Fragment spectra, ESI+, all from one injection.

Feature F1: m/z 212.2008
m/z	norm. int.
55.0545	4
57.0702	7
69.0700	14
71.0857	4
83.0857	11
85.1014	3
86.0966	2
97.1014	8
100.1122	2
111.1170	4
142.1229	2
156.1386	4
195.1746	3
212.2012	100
Fragment formulas: 97.1014 C7H13+, 83.0857 C6H11+, 69.0700 C5H9+. C13H26NO+; most likely C13H25NO as [M+H]+. No structure assigned. Observed at 19.3 min.

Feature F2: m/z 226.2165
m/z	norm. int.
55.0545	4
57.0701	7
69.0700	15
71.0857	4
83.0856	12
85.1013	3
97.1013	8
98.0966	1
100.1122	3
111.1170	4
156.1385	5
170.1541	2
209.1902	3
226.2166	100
Ion formula C14H28NO+; adduct and structure open. Observed at 19.7 min.

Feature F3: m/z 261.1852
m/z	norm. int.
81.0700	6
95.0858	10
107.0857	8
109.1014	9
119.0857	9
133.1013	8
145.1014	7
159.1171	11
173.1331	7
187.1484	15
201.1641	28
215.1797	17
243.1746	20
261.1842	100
Ion formula C17H25O2+; adduct and structure open. Observed at 18.9 min.

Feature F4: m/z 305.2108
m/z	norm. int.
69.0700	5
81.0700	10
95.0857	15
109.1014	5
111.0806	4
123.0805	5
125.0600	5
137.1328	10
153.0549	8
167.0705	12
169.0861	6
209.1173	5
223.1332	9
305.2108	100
Ion formula C19H29O3+; adduct and structure open. Observed at 20.1 min.

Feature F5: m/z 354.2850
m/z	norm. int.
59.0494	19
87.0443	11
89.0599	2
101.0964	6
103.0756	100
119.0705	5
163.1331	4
C17H40NO6+; most likely C17H36O6 as [M+NH4]+. No structure assigned. Observed at 18.4 min.
Candidates for C17H36O6 [M+NH4]+, with the chance of each: CCCCOCCOCCOCOCCOCCOCCCC 0.42 | none of these 0.58

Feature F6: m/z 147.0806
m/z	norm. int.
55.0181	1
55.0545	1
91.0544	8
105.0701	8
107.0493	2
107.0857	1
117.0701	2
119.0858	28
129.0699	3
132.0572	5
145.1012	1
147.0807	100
Assigned ions: 119.0858 C9H11+, 105.0701 C8H9+, 91.0544 C7H7+. Ion formula C10H11O+; adduct and structure open. Likely class: Benzene and substituted derivatives. Observed at 18.9 min.

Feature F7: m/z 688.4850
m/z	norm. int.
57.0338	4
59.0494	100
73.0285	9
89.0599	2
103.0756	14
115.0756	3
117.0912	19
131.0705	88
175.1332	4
Fragments: 131.0705 C6H11O3+, 59.0494 C3H7O+. C33H70NO13+; most likely C33H66O13 as [M+NH4]+. No structure assigned. Observed at 18.6 min.
Candidates for C33H66O13 [M+NH4]+, with the chance of each: CC(O)COC(C)COC(C)COC(C)COC(C)COC(C)COC(C)COC(C)COC(C)COC(C)COC(C)C(=O)O (in silico) 0.10 | CC(O)COC(C)COC(C)COC(C)COC(C)COC(C)COC(C)COC(C)COC(C)COC(C)COCCC(=O)O 0.08 | none of these 0.82

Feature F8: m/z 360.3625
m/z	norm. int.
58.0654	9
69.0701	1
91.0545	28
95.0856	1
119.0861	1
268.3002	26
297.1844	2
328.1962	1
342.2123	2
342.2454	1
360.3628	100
Ion formula C25H46N+; adduct and structure open. Likely class: Benzene and substituted derivatives. Observed at 19.0 min.

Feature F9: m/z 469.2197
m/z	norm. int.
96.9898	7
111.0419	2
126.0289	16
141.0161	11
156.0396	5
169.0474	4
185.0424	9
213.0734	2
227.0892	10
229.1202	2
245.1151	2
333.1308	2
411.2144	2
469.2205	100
C25H34NaO7+; most likely C25H34O7 as [M+Na]+. No structure assigned. Observed at 19.9 min.

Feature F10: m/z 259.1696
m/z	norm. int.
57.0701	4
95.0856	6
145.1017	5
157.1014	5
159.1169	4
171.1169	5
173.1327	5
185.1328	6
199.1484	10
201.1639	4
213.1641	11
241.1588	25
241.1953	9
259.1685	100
Ion formula C17H23O2+; adduct and structure open. Observed at 19.2 min.

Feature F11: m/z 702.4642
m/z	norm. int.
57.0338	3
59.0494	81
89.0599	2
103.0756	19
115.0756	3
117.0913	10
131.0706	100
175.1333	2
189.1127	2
Assigned ions: 131.0706 C6H11O3+, 117.0913 C6H13O2+, 103.0756 C5H11O2+, 59.0494 C3H7O+. C33H68NO14+; most likely C33H64O14 as [M+NH4]+. No structure assigned. Observed at 18.5 min.

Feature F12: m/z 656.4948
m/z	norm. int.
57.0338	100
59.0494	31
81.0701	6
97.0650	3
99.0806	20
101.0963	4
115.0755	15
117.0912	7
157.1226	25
C33H70NO11+; most likely C33H66O11 as [M+NH4]+. No structure assigned. Likely class: Organooxygen compounds. Observed at 19.5 min.
Candidates for C33H66O11 [M+NH4]+, with the chance of each: C=CCOCC(C)OCC(C)OCC(C)OCC(C)OCC(C)OCC(C)OCC(C)OCC(C)OCC(C)OCC(C)O (in silico) 0.10 | C=CCOC(C)COC(C)COC(C)COC(C)COC(C)COC(C)COC(C)COC(C)COC(C)COC(C)CO (in silico) 0.08 | CCC(C)(C)C(=O)OCC(C)OCC(C)OCC(C)OCC(C)OCC(C)OCC(C)OCC(C)OCC(C)OCC(C)O 0.03 | C=CCOCCCOCCCOCCCOCCCOCCCOCCCOCCCOCCCOCCCOCC(C)O 0.03 | none of these 0.76

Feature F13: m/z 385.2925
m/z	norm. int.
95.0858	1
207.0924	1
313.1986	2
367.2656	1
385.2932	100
C20H42NaO5+; most likely C20H42O5 as [M+Na]+. No structure assigned. Another ion of the same compound would help confirm this. Observed at 20.5 min.

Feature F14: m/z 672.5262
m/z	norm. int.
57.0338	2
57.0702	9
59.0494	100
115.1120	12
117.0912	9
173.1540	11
C34H74NO11+; most likely C34H70O11 as [M+NH4]+. No structure assigned. Observed at 20.2 min.
Candidates for C34H70O11 [M+NH4]+, with the chance of each: CCCCOC(C)COC(C)COC(C)COC(C)COC(C)COC(C)COC(C)COC(C)COC(C)COC(C)CO 0.20 | CCCCOCC(C)OCC(C)OCC(C)OCC(C)OCC(C)OCC(C)OCC(C)OCC(C)OCC(C)OCC(C)O (in silico) 0.18 | none of these 0.62

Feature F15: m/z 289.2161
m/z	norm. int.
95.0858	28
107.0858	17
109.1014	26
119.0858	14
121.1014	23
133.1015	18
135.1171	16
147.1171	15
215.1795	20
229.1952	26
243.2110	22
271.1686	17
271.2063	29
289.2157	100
Ion formula C19H29O2+; adduct and structure open. Observed at 19.6 min.

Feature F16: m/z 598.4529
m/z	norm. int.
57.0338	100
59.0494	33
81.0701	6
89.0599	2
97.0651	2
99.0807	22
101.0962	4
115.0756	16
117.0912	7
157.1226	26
C30H64NO10+; most likely C30H60O10 as [M+NH4]+. No structure assigned. Observed at 19.2 min.
Candidates for C30H60O10 [M+NH4]+, with the chance of each: C=CCOCC(C)OCC(C)OCC(C)OCC(C)OCC(C)OCC(C)OCC(C)OCC(C)OCC(C)O (in silico) 0.18 | C=CCOC(C)COC(C)COC(C)COC(C)COC(C)COC(C)COC(C)COC(C)COC(C)CO (in silico) 0.05 | none of these 0.77

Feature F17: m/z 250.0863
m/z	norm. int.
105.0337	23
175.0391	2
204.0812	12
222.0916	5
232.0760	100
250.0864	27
Fragments: 232.0760 C16H10NO+, 105.0337 C7H5O+. C16H12NO2+; most likely C16H11NO2 as [M+H]+. No structure assigned. Observed at 20.3 min.
Candidates for C16H11NO2 [M+H]+, with the chance of each: 2-Cyano-3,3-diphenylacrylic acid, N#CC(C(=O)O)=C(c1ccccc1)c1ccccc1 0.34 | none of these 0.66

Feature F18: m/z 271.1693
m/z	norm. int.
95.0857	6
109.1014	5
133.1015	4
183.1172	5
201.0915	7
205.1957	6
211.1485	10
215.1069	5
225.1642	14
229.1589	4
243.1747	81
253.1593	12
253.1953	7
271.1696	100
Main product ions: 253.1593 C18H21O+, 243.1747 C17H23O+, 225.1642 C17H21+. Ion formula C18H23O2+; adduct and structure open. Observed at 18.5 min.

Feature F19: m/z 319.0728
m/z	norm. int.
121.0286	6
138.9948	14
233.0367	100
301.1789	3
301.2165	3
[M+H]+ of C17H15ClO4: Fenofibric acid, CC(C)(Oc1ccc(C(=O)c2ccc(Cl)cc2)cc1)C(=O)O. Observed at 18.4 min.
Candidates for C17H15ClO4 [M+H]+, with the chance of each: Fenofibric acid, CC(C)(Oc1ccc(C(=O)c2ccc(Cl)cc2)cc1)C(=O)O 0.95 | none of these 0.05

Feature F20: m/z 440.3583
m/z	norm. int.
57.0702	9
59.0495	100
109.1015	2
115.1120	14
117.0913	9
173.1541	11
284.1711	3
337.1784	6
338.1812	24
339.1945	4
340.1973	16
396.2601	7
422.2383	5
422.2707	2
Peaks explained: 173.1541 C10H21O2+, 117.0913 C6H13O2+, 115.1120 C7H15O+, 59.0495 C3H7O+, 57.0702 C4H9+. C22H50NO7+; most likely C22H46O7 as [M+NH4]+. No structure assigned. Likely class: Organooxygen compounds. Observed at 19.1 min.
Candidates for C22H46O7 [M+NH4]+, with the chance of each: CCCCOCC(C)OCC(C)OCC(C)OCC(C)OCC(C)OCC(C)O 0.44 | CCCCOC(C)COC(C)COC(C)COC(C)COC(C)COC(C)CO 0.14 | CC(C)COC(C)COC(C)COC(C)COC(C)COC(C)COC(C)CO 0.05 | none of these 0.37

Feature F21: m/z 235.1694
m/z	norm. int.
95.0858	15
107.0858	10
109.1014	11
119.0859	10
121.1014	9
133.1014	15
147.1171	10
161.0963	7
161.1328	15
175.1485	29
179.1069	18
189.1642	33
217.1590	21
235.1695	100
Assigned ions: 217.1590 C15H21O+, 189.1642 C14H21+, 175.1485 C13H19+. Ion formula C15H23O2+; adduct and structure open. Observed at 19.0 min.

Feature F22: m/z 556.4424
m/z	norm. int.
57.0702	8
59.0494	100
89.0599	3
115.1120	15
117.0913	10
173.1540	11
Fragments: 173.1540 C10H21O2+, 117.0913 C6H13O2+, 115.1120 C7H15O+, 59.0494 C3H7O+, 57.0702 C4H9+. C28H62NO9+; most likely C28H58O9 as [M+NH4]+. No structure assigned. Likely class: Organooxygen compounds. Observed at 19.7 min.
Candidates for C28H58O9 [M+NH4]+, with the chance of each: CCCCOCC(C)OCC(C)OCC(C)OCC(C)OCC(C)OCC(C)OCC(C)OCC(C)O 0.49 | CCCCOC(C)COC(C)COC(C)COC(C)COC(C)COC(C)COC(C)COC(C)CO 0.08 | none of these 0.43

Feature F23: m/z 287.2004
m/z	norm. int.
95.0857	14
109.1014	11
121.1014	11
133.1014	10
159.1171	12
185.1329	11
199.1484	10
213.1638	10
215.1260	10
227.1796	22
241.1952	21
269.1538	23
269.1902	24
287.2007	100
Fragments: 269.1902 C19H25O+, 241.1952 C18H25+, 227.1796 C17H23+, 95.0857 C7H11+. Ion formula C19H27O2+; adduct and structure open. Observed at 19.2 min.

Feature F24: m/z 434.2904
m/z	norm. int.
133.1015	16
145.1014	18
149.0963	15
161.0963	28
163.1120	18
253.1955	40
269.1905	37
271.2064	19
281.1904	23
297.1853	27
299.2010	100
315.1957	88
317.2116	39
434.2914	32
Assigned ions: 315.1957 C20H27O3+, 299.2010 C20H27O2+. Ion formula C25H40NO5+; adduct and structure open. Observed at 19.1 min.

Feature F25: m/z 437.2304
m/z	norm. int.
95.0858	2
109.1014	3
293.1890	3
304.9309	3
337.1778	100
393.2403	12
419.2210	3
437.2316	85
C25H34NaO5+; most likely C25H34O5 as [M+Na]+. No structure assigned. Observed at 18.9 min.

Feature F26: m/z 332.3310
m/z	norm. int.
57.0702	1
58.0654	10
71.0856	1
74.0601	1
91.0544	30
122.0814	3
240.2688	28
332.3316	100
Ion formula C23H42N+; adduct and structure open. Likely class: Benzene and substituted derivatives. Observed at 18.5 min.

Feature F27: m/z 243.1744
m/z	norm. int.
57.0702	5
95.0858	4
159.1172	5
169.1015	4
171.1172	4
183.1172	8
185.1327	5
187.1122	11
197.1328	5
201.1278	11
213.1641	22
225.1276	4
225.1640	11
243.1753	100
Ion formula C17H23O+; adduct and structure open. Observed at 18.8 min.

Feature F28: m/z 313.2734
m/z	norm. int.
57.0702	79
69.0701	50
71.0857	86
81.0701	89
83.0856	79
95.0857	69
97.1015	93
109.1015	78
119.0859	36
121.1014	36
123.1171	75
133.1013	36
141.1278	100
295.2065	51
Ion formula C19H37O3+; adduct and structure open. Observed at 20.3 min.

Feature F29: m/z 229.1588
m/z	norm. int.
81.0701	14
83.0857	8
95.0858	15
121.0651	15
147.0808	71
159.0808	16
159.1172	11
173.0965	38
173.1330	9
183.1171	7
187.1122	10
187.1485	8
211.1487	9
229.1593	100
Assigned ions: 173.0965 C12H13O+, 159.0808 C11H11O+, 147.0808 C10H11O+. Ion formula C16H21O+; adduct and structure open. Observed at 18.9 min.

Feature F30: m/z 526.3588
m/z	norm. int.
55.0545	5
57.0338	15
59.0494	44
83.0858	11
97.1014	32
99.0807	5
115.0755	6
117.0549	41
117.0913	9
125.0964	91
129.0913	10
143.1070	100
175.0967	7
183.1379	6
Fragments: 143.1070 C8H15O2+, 125.0964 C8H13O+, 117.0549 C5H9O3+, 97.1014 C7H13+, 59.0494 C3H7O+, 57.0338 C3H5O+. C25H52NO10+; most likely C25H48O10 as [M+NH4]+. No structure assigned. Likely class: Carboxylic acids and derivatives. Observed at 18.5 min.

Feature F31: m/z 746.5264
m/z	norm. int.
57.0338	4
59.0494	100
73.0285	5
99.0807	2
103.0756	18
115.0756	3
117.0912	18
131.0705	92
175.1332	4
Fragments: 131.0705 C6H11O3+, 117.0912 C6H13O2+, 103.0756 C5H11O2+, 73.0285 C3H5O2+, 59.0494 C3H7O+, 57.0338 C3H5O+. C36H76NO14+; most likely C36H72O14 as [M+NH4]+. No structure assigned. Observed at 18.9 min.
Candidates for C36H72O14 [M+NH4]+, with the chance of each: CC(O)COC(C)COC(C)COC(C)COC(C)COC(C)COC(C)COC(C)COC(C)COC(C)COC(C)COCCC(=O)O 0.16 | none of these 0.84

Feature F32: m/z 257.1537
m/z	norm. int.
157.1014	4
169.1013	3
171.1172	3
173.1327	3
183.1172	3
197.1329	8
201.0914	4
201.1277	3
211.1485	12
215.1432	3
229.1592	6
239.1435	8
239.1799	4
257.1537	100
Fragments: 239.1435 C17H19O+, 211.1485 C16H19+. Ion formula C17H21O2+; adduct and structure open. Observed at 18.6 min.

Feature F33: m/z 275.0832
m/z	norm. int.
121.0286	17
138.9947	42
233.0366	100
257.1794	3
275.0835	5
C16H16ClO2+; most likely C16H15ClO2 as [M+H]+. No structure assigned. Likely class: Benzene and substituted derivatives. Observed at 19.5 min.
Candidates for C16H15ClO2 [M+H]+, with the chance of each: (4-chlorophenyl)-(4-propan-2-yloxyphenyl)methanone, CC(C)Oc1ccc(C(=O)c2ccc(Cl)cc2)cc1 0.30 | (3-chlorophenyl)-(4-propan-2-yloxyphenyl)methanone, CC(C)Oc1ccc(C(=O)c2cccc(Cl)c2)cc1 0.24 | (2-chlorophenyl)-(4-propan-2-yloxyphenyl)methanone, CC(C)Oc1ccc(C(=O)c2ccccc2Cl)cc1 0.12 | none of these 0.34

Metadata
Mass spectrometer: Q Exactive HF
Study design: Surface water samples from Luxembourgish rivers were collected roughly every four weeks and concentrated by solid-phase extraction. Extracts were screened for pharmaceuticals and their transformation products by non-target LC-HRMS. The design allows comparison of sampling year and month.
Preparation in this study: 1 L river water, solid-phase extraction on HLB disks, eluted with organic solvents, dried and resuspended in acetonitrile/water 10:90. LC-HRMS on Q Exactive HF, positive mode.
Setting: river, Luxembourg monitoring
Extract: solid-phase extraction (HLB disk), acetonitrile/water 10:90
Method: LC-HRMS Q Exactive HF, positive mode
Material: river surface water
Project: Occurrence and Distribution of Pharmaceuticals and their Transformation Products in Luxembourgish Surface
